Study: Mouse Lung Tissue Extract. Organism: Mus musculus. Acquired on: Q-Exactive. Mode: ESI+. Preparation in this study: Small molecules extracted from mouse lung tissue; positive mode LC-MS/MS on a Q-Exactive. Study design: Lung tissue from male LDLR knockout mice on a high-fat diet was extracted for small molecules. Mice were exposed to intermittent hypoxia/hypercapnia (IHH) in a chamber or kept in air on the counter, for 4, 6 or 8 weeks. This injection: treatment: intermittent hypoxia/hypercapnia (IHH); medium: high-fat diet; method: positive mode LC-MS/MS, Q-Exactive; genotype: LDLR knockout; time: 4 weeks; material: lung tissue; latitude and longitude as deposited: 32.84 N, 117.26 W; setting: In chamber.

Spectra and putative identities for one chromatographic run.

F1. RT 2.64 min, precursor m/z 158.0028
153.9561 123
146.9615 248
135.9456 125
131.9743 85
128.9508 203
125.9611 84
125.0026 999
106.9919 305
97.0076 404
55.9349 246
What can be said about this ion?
Unassigned.

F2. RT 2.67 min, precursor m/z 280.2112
149.0242 76
136.0634 68
125.0970 56 C8H13O+ (loss of C5H17NO4)
113.0609 211
101.0596 999 C5H9O2+ (loss of C8H21NO3)
70.0657 46
59.0500 43 C3H7O+
Annotation?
Ion C13H30NO5+, likely [M+NH4]+ of C13H26O5; structure open. (p = 0.97)

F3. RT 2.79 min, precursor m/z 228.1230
186.1060 100
183.1217 115
182.1176 999 C10H16NO2+ (loss of CH2O2)
140.0723 52
127.0325 170
126.0550 218 C6H8NO2+ (loss of C5H10O2)
114.0550 139 C5H8NO2+ (loss of C6H10O2)
109.1024 84
67.0549 44 C5H7+ (loss of C6H11NO4)
60.0816 60 C3H10N+ (loss of C8H8O4)
What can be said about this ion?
Ion C11H18NO4+, likely [M+H]+ of C11H17NO4; structure open. Class: Carboxylic acids and derivatives. (p = 0.95).
Possible structures for C11H17NO4 [M+H]+ (probability): 2-(2,6-dioxopiperidin-1-yl)-4-methylpentanoic acid, CC(C)CC(C(=O)O)N1C(=O)CCCC1=O (0.14); 2-(2,6-dioxopiperidin-1-yl)-3-methylpentanoic acid, CCC(C)C(C(=O)O)N1C(=O)CCCC1=O (0.14); 2-(2,6-dioxopiperidin-1-yl)hexanoic acid, CCCCC(C(=O)O)N1C(=O)CCCC1=O (0.08); other (0.64)

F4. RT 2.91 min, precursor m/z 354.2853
309.2259 178 C15H33O6+ (loss of C2H7N)
308.9030 39
193.1458 42
185.1021 31
175.1353 117 C12H17N+•
117.0911 508 C6H13O2+
99.0813 38
60.0532 29
59.0496 999 C3H7O+
57.0344 34
What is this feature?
Ion C17H40NO6+, likely [M+NH4]+ of C17H36O6; structure open. Class: Organooxygen compounds. (p = 0.97).
Possible structures for C17H36O6 [M+NH4]+ (probability): CCOCC(C)OCC(C)OCC(C)OCC(C)OCC(C)O (0.46); CCOC(C)COC(C)COC(C)COC(C)COC(C)CO (0.29); other (0.25)

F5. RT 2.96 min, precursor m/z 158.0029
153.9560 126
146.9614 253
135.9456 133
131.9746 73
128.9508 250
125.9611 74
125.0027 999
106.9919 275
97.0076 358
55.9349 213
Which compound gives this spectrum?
Unknown.

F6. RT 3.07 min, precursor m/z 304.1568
304.1566 999 C14H26NO4S+ precursor
286.1466 300 C14H24NO3S+ (loss of H2O)
258.1517 315 C13H24NO2S+ (loss of CH2O2)
240.1414 470 C13H22NOS+ (loss of CH2O2 + H2O)
223.1152 238 C13H19OS+ (loss of CH7NO3)
200.1674 116
182.1540 311 C11H20NO+ (loss of C3H6O3S)
97.0115 119 C5H5S+
81.0706 98 C6H9+
76.0223 107 C2H6NS+
Best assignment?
Ion C14H26NO4S+, likely [M+H]+ of C14H25NO4S; structure open. Class: Carboxylic acids and derivatives. (p = 0.94).
Possible structures for C14H25NO4S [M+H]+ (probability): O=C(O)CCCCCCCCCC1NC(C(=O)O)CS1 (in silico) (0.15); other (0.85)

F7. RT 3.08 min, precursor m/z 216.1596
199.1526 185
198.1491 999 C11H20NO2+ (loss of H2O)
194.9463 85
170.1564 133
155.0719 70
153.1276 156 C10H17O+ (loss of CH5NO2)
152.1436 230 C10H18N+ (loss of CH2O2 + H2O)
135.1169 274 C10H15+ (loss of CH7NO3)
97.0657 77 C6H9O+ (loss of C5H13NO2)
69.0702 115 C5H9+ (loss of C6H13NO3)
Identity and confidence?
Ion C11H22NO3+, likely [M+H]+ of C11H21NO3; structure open. (p = 0.84)

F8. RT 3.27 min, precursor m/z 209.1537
209.1536 197 C13H21O2+ precursor
166.1307 133
165.1274 999 C11H17O+ (loss of C2H4O)
147.1175 74 C11H15+ (loss of C2H6O2)
139.0767 50
135.0807 106 C9H11O+ (loss of C4H10O)
109.0649 101 C7H9O+ (loss of C6H12O)
107.0864 46 C8H11+ (loss of C5H10O2)
95.0860 23
95.0491 167 C6H7O+ (loss of C7H14O)
What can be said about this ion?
Composition C13H21O2+; not identified further. (p = 0.99)

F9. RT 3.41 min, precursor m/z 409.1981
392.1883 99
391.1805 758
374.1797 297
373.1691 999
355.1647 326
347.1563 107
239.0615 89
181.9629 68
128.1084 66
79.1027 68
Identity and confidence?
No confident match or formula.

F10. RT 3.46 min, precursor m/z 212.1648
212.1646 995 C12H22NO2+ precursor
166.1590 874 C11H20N+ (loss of CH2O2)
149.1327 999 C11H17+ (loss of CH5NO2)
121.1014 588 C9H13+ (loss of C3H9NO2)
107.0856 351 C8H11+ (loss of C4H11NO2)
93.0698 352 C7H9+ (loss of C5H13NO2)
88.0758 422 C4H10NO+ (loss of C8H12O)
83.0857 590 C6H11+ (loss of C6H11NO2)
81.0700 493 C6H9+ (loss of C6H13NO2)
69.0702 556 C5H9+ (loss of C7H13NO2)
Which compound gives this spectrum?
Level 3: related to the [M+H-H2O]+ ion of Dodecanedioic acid, O=C(O)CCCCCCCCCCC(=O)O, with +HN -O (-0.9840 Da). (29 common, 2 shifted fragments) Ion formula C12H22NO2+. Likely change: O replaced by NH (such as acid to amide). The link is tentative.

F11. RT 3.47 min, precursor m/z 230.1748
213.1711 150
212.1646 999 C12H22NO2+ (loss of H2O)
195.1386 94 C12H19O2+ (loss of H2O + NH3)
186.1065 108
184.1703 90 C11H22NO+ (loss of CH2O2)
167.1455 98
166.1590 238 C11H20N+ (loss of CH2O2 + H2O)
149.1325 238 C11H17+ (loss of CH7NO3)
127.0327 151
83.0858 100 C6H11+ (loss of C6H13NO3)
Identity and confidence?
Ion C12H24NO3+, likely [M+H]+ of C12H23NO3; structure open. Class: Fatty Acyls. (p = 0.94).
Possible structures for C12H23NO3 [M+H]+ (probability): 12-amino-12-oxododecanoic acid, NC(=O)CCCCCCCCCCC(=O)O (in silico) (0.21); other (0.79)

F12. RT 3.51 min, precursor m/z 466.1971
466.1974 999 C25H28N3O6+ precursor
407.1877 70
406.1755 179 C23H24N3O4+ (loss of C2H4O2)
319.1342 69 C21H19O3+ (loss of C4H9N3O3)
304.1171 234 C16H18NO5+ (loss of C9H10N2O)
297.1224 79 C17H17N2O3+ (loss of C8H11NO3)
285.1228 160 C16H17N2O3+ (loss of C9H11NO3)
163.0869 148 C9H11N2O+
162.0235 73
130.0513 62
Identity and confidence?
Ion C25H28N3O6+, likely [M+H]+ of C25H27N3O6; structure open. Class: Tetrapyrroles and derivatives. (p = 0.95).
Possible structures for C25H27N3O6 [M+H]+ (probability): Uroerythrin, C=CC1=C(C)C(=O)N=C1C=c1[nH]c(=Cc2[nH]c(O)c(C)c2CCC(=O)O)c(CCC(=O)O)c1C (0.29); C=CC1=C(C)C(=Cc2[nH]c(C=C3NC(=O)C(C)=C3CCC(=O)O)c(CCC(=O)O)c2C)NC1=O (0.25); other (0.46)

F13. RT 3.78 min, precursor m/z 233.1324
233.1325 999 C18H17+ precursor
218.1090 153 C17H14+•
205.1026 120 C16H13+ (loss of C2H4)
191.0859 160 C15H11+ (loss of C3H6)
155.0875 82
117.0713 195
105.0701 229 C8H9+ (loss of C10H8)
92.0581 40
91.0543 475 C7H7+ (loss of C11H10)
88.0224 40
Identity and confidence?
Composition C18H17+; not identified further. (p = 1.00).
Possible structures (probability): C=CC=C1c2ccccc2CCc2ccccc21 as [M+H]+ (0.11); OCCC=C1c2ccccc2CCc2ccccc21 as [M+H-H2O]+ (0.03); other (0.86)

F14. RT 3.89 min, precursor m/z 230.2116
195.1745 598 C13H23O+ (loss of H2O + NH3)
177.1638 999 C13H21+ (loss of 2 H2O + NH3)
135.1168 376 C10H15+ (loss of C3H13NO2)
121.1013 432 C9H13+ (loss of C4H15NO2)
97.1012 750 C7H13+ (loss of C6H15NO2)
95.0855 607 C7H11+ (loss of C6H17NO2)
83.0856 626 C6H11+ (loss of C7H17NO2)
81.0699 466 C6H9+ (loss of C7H19NO2)
69.0702 748 C5H9+ (loss of C8H19NO2)
57.0704 355 C4H9+ (loss of C9H19NO2)
What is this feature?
Composition C13H28NO2+; not identified further. Class: Fatty Acyls. (p = 0.99)

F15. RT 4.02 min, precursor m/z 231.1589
231.1588 645 C12H23O4+ precursor
167.1431 392 C11H19O+ (loss of CH2O2 + H2O)
159.1190 211
149.1326 999 C11H17+ (loss of CH6O4)
97.0649 270 C6H9O+ (loss of C6H14O3)
95.0864 217 C7H11+ (loss of C5H12O4)
93.0709 261 C7H9+ (loss of C5H14O4)
83.0857 461 C6H11+ (loss of C6H12O4)
81.0708 333 C6H9+ (loss of C6H14O4)
69.0702 324 C5H9+ (loss of C7H14O4)
Identity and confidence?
Ion C12H23O4+, likely [M+H]+ of C12H22O4; structure open. (p = 0.96).
Possible structures for C12H22O4 [M+H]+ (probability): Dodecanedioic acid, O=C(O)CCCCCCCCCCC(=O)O (0.39); other (0.61)

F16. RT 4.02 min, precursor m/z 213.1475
149.1328 809 C11H17+ (loss of CH2O2 + H2O)
121.1014 362 C9H13+ (loss of C3H8O3)
107.0855 550 C8H11+ (loss of C4H10O3)
97.0649 385 C6H9O+ (loss of C6H12O2)
95.0856 474 C7H11+ (loss of C5H10O3)
93.0700 628 C7H9+ (loss of C5H12O3)
83.0857 943 C6H11+ (loss of C6H10O3)
81.0701 679 C6H9+ (loss of C6H12O3)
69.0702 999 C5H9+ (loss of C7H12O3)
55.0548 395 C4H7+ (loss of C8H14O3)
Identity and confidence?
[M+H-H2O]+ of Dodecanedioic acid (C12H22O4); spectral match. C(CCCCCC(=O)O)CCCCC(=O)O The spectrum does not place double bonds or branches. Belongs to Lipids and lipid-like molecules / Fatty Acyls.

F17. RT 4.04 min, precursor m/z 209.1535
209.1558 199 C13H21O2+ precursor
175.1501 125
151.1491 214 C11H19+ (loss of C2H2O2)
133.1014 999 C10H13+ (loss of C3H8O2)
109.1018 168 C8H13+ (loss of C5H8O2)
107.0866 232 C8H11+ (loss of C5H10O2)
95.0856 376 C7H11+ (loss of C6H10O2)
93.0706 125 C7H9+ (loss of C6H12O2)
83.0860 207 C6H11+ (loss of C7H10O2)
81.0707 356 C6H9+ (loss of C7H12O2)
What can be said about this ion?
Composition C13H21O2+; not identified further. (p = 1.00)

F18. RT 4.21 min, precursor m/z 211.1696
175.1486 599 C13H19+ (loss of 2 H2O)
119.0870 298
109.1012 605 C8H13+ (loss of C5H10O2)
97.1012 330 C7H13+ (loss of C6H10O2)
95.0856 999 C7H11+ (loss of C6H12O2)
83.0857 484 C6H11+ (loss of C7H12O2)
81.0701 538 C6H9+ (loss of C7H14O2)
69.0703 295 C5H9+ (loss of C8H14O2)
67.0546 350 C5H7+ (loss of C8H16O2)
55.0547 344 C4H7+ (loss of C9H16O2)
Annotation?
Composition C13H23O2+; not identified further. (p = 1.00)

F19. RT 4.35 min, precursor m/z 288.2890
288.2891 999 C17H38NO2+ precursor
253.1951 27
109.0649 184
106.0863 391
97.0649 242 C6H9O+ (loss of C11H29NO)
88.0757 136
85.1013 62 C6H13+
71.0858 95 C5H11+
70.0655 46
57.0704 120 C4H9+
Identity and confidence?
Composition C17H38NO2+; not identified further. Class: Fatty Acyls. (p = 1.00)

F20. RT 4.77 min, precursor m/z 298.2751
281.2666 284
280.2629 999 C18H34NO+ (loss of H2O)
239.2039 146
121.1025 139
109.1025 161
97.1022 132 C7H13+
95.0855 307 C7H11+
81.0700 289 C6H9+
69.0702 189 C5H9+
67.0551 143 C5H7+
What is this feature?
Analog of SPB 17:1;O2; mass difference +12.0000, +C. (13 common, 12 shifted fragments) Formula C18H35NO2, [M+H]+. Treat the relationship as a lead only.

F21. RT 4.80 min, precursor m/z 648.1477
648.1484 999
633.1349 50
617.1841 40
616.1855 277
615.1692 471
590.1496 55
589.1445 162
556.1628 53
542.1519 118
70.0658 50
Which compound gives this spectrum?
No confident match or formula.

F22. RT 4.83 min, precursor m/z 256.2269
203.1797 485 C15H23+ (loss of 2 H2O + NH3)
123.1170 366 C9H15+ (loss of C6H15NO2)
121.1029 426
109.1014 639 C8H13+ (loss of C7H17NO2)
97.1012 687 C7H13+ (loss of C8H17NO2)
95.0855 999 C7H11+ (loss of C8H19NO2)
83.0856 579 C6H11+ (loss of C9H19NO2)
81.0701 720 C6H9+ (loss of C9H21NO2)
69.0702 698 C5H9+ (loss of C10H21NO2)
67.0551 346 C5H7+ (loss of C10H23NO2)
What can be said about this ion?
Composition C15H30NO2+; not identified further. (p = 1.00)

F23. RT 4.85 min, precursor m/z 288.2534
191.1794 222 C14H23+ (loss of C2H11NO3)
153.1274 446 C10H17O+ (loss of C6H17NO2)
135.1170 999 C10H15+ (loss of C6H19NO3)
121.1013 221 C9H13+ (loss of C7H21NO3)
109.1013 676 C8H13+ (loss of C8H21NO3)
107.0855 283 C8H11+ (loss of C8H23NO3)
106.0863 332 C4H12NO2+ (loss of C12H22O)
95.0855 809 C7H11+ (loss of C9H23NO3)
83.0856 280 C6H11+
57.0704 246 C4H9+
What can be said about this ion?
Composition C16H34NO3+; not identified further. (p = 1.00).
Possible structures for C16H33NO3 [M+H]+ (probability): Lauryl diethanolamide, CCCCCCCCCCCC(=O)N(CCO)CCO (0.12); N-(1,3-dihydroxy-2-methylpropan-2-yl)dodecanamide, CCCCCCCCCCCC(=O)NC(C)(CO)CO (0.03); other (0.85)

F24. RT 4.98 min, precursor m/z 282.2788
282.2785 999 C18H36NO+ precursor
264.2676 97 C18H34N+ (loss of H2O)
252.2685 114 C17H34N+ (loss of CH2O)
97.1012 104 C7H13+ (loss of C11H23NO)
95.0855 129 C7H11+ (loss of C11H25NO)
83.0857 120 C6H11+ (loss of C12H25NO)
81.0700 112 C6H9+
69.0702 134 C5H9+
56.0500 89 C3H6N+
55.0547 82 C4H7+
What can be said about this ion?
Composition C18H36NO+; not identified further. (p = 1.00)

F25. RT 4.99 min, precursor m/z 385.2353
385.2351 718 C22H34NaO4+ precursor
325.2363 45
184.0734 50
144.1023 22
109.1013 21
95.0856 22
86.0965 24
86.0319 81
85.0285 999 C4H5O2+
60.0812 123
What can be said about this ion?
Composition C22H34NaO4+; not identified further. Another ion of the same compound would help confirm this. (p = 0.98)

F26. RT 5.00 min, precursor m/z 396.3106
396.3113 503 C23H42NO4+ precursor
184.0736 46
144.1021 45 C7H14NO2+
119.0855 34
95.0855 60 C7H11+
86.0319 39
85.0285 999 C4H5O2+
81.0700 45 C6H9+
69.0702 47 C5H9+
60.0812 143 C3H10N+
What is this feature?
Composition C23H42NO4+; not identified further. Class: Fatty Acyls. (p = 1.00)

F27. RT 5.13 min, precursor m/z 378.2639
131.0858 999 C10H11+
119.0858 666 C9H11+
117.0701 669 C9H9+
105.0700 683 C8H9+
95.0854 575 C7H11+
93.0698 666 C7H9+
91.0542 808 C7H7+
81.0700 693 C6H9+
79.0544 730 C6H7+
67.0546 692 C5H7+
Identity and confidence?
[M+H-H2O]+, C22H37NO5, CCCCCC(O)C=CC1C(O)CC(=O)C1CC=CCCCC(=O)NCCO, Prostaglandin E2 Ethanolamide [level 2]

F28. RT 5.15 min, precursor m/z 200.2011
200.2012 999 C12H26NO+ precursor
116.1085 25
114.0551 28
102.0914 101 C5H12NO+ (loss of C7H14)
88.0757 166 C4H10NO+ (loss of C8H16)
83.0864 23 C6H11+ (loss of C6H15NO)
74.0973 45 C4H12N+ (loss of C8H14O)
74.0604 39 C3H8NO+ (loss of C9H18)
71.0864 22 C5H11+ (loss of C7H15NO)
57.0704 73 C4H9+ (loss of C8H17NO)
Identity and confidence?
Ion C12H26NO+, likely [M+H]+ of C12H25NO; structure open. Class: Fatty Acyls. (p = 0.96).
Possible structures for C12H25NO [M+H]+ (probability): Dodecanamide, CCCCCCCCCCCC(N)=O (0.38); N,N-Dimethyldecanamide, CCCCCCCCCC(=O)N(C)C (0.06); other (0.56)

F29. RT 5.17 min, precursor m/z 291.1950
291.1948 376 C18H27O3+ precursor
250.1879 204
249.1845 999 C16H25O2+ (loss of C2H2O)
233.1530 37
219.1747 57 C15H23O+ (loss of C3H4O2)
95.0856 34
89.0598 53
85.1013 35
71.0858 41 C5H11+
57.0698 56 C4H9+
Which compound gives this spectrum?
Composition C18H27O3+; not identified further. (p = 0.98)

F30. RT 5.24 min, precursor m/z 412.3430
412.3421 482 C24H46NO4+ precursor
353.2678 58 C21H37O4+ (loss of C3H9N)
184.0734 26
144.1026 23
133.0651 52 C9H9O+
95.0856 24
86.0318 47
85.0285 999 C4H5O2+
81.0700 26
60.0812 109 C3H10N+
Best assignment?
[M+H]+ of CAR 17:1, C24H45NO4 (rule-based lipid annotation).

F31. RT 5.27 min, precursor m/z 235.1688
235.1690 999 C15H23O2+ precursor
219.1378 7
180.1099 35
179.1066 239 C11H15O2+ (loss of C4H8)
123.0441 13 C7H7O2+ (loss of C8H16)
121.1011 9
95.0855 9
81.0699 9
58.0736 10
57.0703 173 C4H9+ (loss of C11H14O2)
Best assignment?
Composition C15H23O2+; not identified further. (p = 1.00)

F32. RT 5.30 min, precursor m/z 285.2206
285.2205 999 C20H29O+ precursor
267.2101 277 C20H27+ (loss of H2O)
201.1276 106 C14H17O+ (loss of C6H12)
183.1170 165 C14H15+ (loss of C6H14O)
171.1168 102 C13H15+ (loss of C7H14O)
169.1011 145 C13H13+ (loss of C7H16O)
157.1012 115 C12H13+ (loss of C8H16O)
145.1013 184 C11H13+ (loss of C9H16O)
131.0857 136 C10H11+ (loss of C10H18O)
129.0700 346 C10H9+ (loss of C10H20O)
Best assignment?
Composition C20H29O+; not identified further. (p = 1.00)

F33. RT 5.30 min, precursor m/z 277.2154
277.2151 745 C18H29O2+ precursor
179.1430 687 C12H19O+ (loss of C6H10O)
135.1169 842 C10H15+ (loss of C8H14O2)
121.1013 818 C9H13+ (loss of C9H16O2)
107.0855 645 C8H11+ (loss of C10H18O2)
95.0855 705 C7H11+ (loss of C11H18O2)
93.0698 999 C7H9+ (loss of C11H20O2)
81.0700 797 C6H9+ (loss of C12H20O2)
79.0544 522 C6H7+ (loss of C12H22O2)
71.0858 610 C5H11+
What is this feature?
Composition C18H29O2+; not identified further. (p = 1.00)

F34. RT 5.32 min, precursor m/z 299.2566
119.0856 548 C9H11+ (loss of C9H24O3)
109.1012 574 C8H13+ (loss of C10H22O3)
99.0804 721 C6H11O+
97.1012 891 C7H13+
95.0855 840 C7H11+
83.0856 988 C6H11+
81.0700 788 C6H9+
71.0858 999 C5H11+
69.0702 940 C5H9+
67.0546 460 C5H7+
Which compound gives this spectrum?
Level 3: related to FA 18:3;O, with +H4 (+4.0313 Da). (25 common, 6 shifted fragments) Formula C18H34O3, [M+H]+. The formula is firmer than the structure.

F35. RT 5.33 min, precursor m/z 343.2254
343.2238 496 C22H31O3+ precursor
163.0752 999 C10H11O2+ (loss of C12H20O)
131.0857 372 C10H11+
119.0856 324 C9H11+
117.0699 410 C9H9+
109.0648 469 C7H9O+
105.0335 717 C7H5O+
93.0698 352 C7H9+
91.0541 421 C7H7+
81.0700 572 C6H9+
Identity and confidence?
Composition C22H31O3+; not identified further. (p = 0.99)

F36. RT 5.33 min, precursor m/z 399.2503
299.1608 392 C12H28O6P+ (piece *OP(=O)(OCCOCCCC)OCCOCCCC)
199.0732 999 C6H16O5P+
184.0734 171 C9H12O4+•
143.0105 170 C2H8O5P+
101.0961 483 C6H13O+ (piece *CCOCCCC)
98.9841 146 H4O4P+
85.0284 324 C4H5O2+
83.0856 331 C6H11+
57.0703 725 C4H9+ (piece *CCCC)
55.0547 258 C4H7+
Which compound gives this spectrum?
Tri(butoxyethyl)phosphate, CCCCOCCOP(=O)(OCCOCCCC)OCCOCCCC; C18H39O7P, [M+H]+. No standard was run. Class: Organic phosphoric acids and derivatives. (p = 0.95).
Possible structures for C18H39O7P [M+H]+ (probability): Tri(butoxyethyl)phosphate, CCCCOCCOP(=O)(OCCOCCCC)OCCOCCCC (0.95); other (0.05)

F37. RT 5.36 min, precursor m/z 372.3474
111.1167 462 C8H15+
109.1012 392 C8H13+
97.1011 999 C7H13+
95.0854 613 C7H11+
85.0285 585 C4H5O2+
83.0855 883 C6H11+
81.0700 575 C6H9+
71.0857 358 C5H11+
69.0701 785 C5H9+
57.0703 506 C4H9+
Annotation?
Formula C22H45NO3 ([M+H]+), rings plus double bonds: 1. No structure assigned.

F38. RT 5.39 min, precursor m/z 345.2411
131.0857 624 C10H11+
119.0856 533 C9H11+
117.0699 544 C9H9+
109.0648 703 C7H9O+
95.0855 500 C7H11+
93.0699 692 C7H9+
91.0541 685 C7H7+
81.0700 999 C6H9+
79.0544 539 C6H7+
67.0545 476 C5H7+
Which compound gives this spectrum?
Composition C22H33O3+; not identified further. (p = 0.99)
